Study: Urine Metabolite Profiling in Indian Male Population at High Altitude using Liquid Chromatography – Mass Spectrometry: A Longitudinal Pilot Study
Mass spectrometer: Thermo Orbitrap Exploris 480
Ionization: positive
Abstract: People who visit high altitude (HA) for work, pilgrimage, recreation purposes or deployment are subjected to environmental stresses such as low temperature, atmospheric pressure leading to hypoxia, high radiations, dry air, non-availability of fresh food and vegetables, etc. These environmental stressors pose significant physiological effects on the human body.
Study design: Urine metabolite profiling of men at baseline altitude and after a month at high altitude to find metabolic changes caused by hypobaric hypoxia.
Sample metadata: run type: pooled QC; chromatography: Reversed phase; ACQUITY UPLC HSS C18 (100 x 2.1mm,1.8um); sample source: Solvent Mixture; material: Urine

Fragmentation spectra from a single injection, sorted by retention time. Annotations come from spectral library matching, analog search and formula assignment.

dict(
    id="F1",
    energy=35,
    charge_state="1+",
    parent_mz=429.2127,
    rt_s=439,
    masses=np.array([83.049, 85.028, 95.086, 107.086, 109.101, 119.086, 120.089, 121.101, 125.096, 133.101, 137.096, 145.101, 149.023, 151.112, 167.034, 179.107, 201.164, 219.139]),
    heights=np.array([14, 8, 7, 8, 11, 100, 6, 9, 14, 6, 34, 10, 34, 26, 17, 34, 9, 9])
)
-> Tentative composition C21H33O9+.

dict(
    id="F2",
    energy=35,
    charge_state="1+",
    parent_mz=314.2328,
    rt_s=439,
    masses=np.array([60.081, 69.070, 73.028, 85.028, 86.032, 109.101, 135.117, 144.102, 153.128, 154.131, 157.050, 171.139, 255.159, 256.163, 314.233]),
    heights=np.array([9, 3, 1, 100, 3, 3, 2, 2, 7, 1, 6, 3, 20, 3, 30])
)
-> Lipid CAR 10:1 (C17H32NO4, [M]+), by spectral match. Class: acylcarnitine.

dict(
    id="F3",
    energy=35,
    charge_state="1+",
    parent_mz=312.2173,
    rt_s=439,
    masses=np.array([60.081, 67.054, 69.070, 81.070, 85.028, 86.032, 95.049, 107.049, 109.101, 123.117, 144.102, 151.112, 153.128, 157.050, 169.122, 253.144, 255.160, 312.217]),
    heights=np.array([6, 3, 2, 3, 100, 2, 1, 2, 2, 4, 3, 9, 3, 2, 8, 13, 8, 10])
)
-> Lipid: CAR 10:2 (C17H29NO4, [M+H]+).

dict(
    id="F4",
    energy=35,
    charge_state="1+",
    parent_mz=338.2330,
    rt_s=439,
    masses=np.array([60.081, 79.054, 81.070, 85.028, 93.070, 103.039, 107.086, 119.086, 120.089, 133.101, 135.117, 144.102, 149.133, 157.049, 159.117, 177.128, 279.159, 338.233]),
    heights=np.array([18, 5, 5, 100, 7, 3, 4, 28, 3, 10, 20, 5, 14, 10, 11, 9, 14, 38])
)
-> Lipid: CAR 12:3 (C19H31NO4, [M+H]+).

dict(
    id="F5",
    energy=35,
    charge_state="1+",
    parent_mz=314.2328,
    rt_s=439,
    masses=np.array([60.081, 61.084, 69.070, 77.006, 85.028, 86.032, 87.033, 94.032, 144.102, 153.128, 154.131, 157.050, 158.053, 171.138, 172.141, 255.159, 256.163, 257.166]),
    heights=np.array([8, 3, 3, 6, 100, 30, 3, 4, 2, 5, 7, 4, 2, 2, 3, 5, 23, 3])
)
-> Lipid: CAR 10:1 (C17H31NO4, [M+H]+).
